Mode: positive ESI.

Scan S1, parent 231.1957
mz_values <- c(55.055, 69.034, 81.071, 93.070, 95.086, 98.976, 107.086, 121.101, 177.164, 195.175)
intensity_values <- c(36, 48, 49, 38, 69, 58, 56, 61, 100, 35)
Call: C13H27O3+; most likely C13H26O3 as [M+H]+. No structure assigned. Energy setting: 27.5.
Peak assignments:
195.175 C13H23O+ (loss of 2 H2O)
177.164 C13H21+ (loss of 3 H2O)
121.101 C9H13+
107.086 C8H11+
95.086 C7H11+
93.070 C7H9+
81.071 C6H9+
69.034 C4H5O+
55.055 C4H7+

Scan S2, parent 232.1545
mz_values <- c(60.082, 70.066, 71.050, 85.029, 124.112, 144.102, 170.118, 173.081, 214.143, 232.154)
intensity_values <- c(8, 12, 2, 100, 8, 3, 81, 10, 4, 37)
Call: Lipid: CAR 4:0 (C11H21NO4, [M+H]+). Energy setting: 27.5.
Peak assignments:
232.154 C11H22NO4+ (precursor)
214.143 C11H20NO3+ (loss of H2O)
173.081 C8H13O4+ (loss of C3H9N)
170.118 C9H16NO2+ (loss of C2H6O2)
124.112 C8H14N+
85.029 C4H5O2+
70.066 C4H8N+
60.082 C3H10N+

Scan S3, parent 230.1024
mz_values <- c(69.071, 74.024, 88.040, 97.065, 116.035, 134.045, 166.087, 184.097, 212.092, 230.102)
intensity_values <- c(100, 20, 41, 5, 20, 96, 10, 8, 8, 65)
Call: C10H16NO5+; most likely C10H15NO5 as [M+H]+. No structure assigned. Class: Carboxylic acids and derivatives. Energy setting: 27.5.
Possible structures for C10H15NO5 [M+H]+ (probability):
2-(cyclopentanecarbonylamino)butanedioic acid, O=C(O)CC(NC(=O)C1CCCC1)C(=O)O: 0.12
CCCC=CC(=O)NC(CC(=O)O)C(=O)O (in silico): 0.11
something else: 0.77
Peak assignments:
230.102 C10H16NO5+ (precursor)
212.092 C10H14NO4+ (loss of H2O)
184.097 C9H14NO3+ (loss of CH2O2)
166.087 C9H12NO2+ (loss of CH2O2 + H2O)
134.045 C4H8NO4+ (loss of C6H8O)
116.035 C4H6NO3+
97.065 C6H9O+
88.040 C3H6NO2+
74.024 C2H4NO2+
69.071 C5H9+

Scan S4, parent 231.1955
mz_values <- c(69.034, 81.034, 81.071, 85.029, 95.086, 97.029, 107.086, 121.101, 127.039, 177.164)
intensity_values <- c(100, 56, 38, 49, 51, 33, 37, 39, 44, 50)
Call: C13H27O3+; most likely C13H26O3 as [M+H]+. No structure assigned. Energy setting: 27.5.
Peak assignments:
177.164 C13H21+ (loss of 3 H2O)
121.101 C9H13+
107.086 C8H11+
95.086 C7H11+
85.029 C4H5O2+
81.071 C6H9+
81.034 C5H5O+
69.034 C4H5O+

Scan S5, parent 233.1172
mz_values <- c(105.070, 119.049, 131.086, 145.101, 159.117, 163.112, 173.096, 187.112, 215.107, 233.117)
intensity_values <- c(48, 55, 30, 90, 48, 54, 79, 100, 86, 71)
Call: The ion is C14H17O3+. Energy setting: 27.5.
Peak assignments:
233.117 C14H17O3+ (precursor)
215.107 C14H15O2+ (loss of H2O)
187.112 C13H15O+ (loss of CH2O2)
173.096 C12H13O+ (loss of C2H4O2)
163.112 C11H15O+ (loss of C3H2O2)
159.117 C12H15+ (loss of C2H2O3)
145.101 C11H13+ (loss of C3H4O3)
131.086 C10H11+
119.049 C8H7O+
105.070 C8H9+

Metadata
Organism listed for the study: Melia azedarach
MS platform: Q Exactive
Dataset: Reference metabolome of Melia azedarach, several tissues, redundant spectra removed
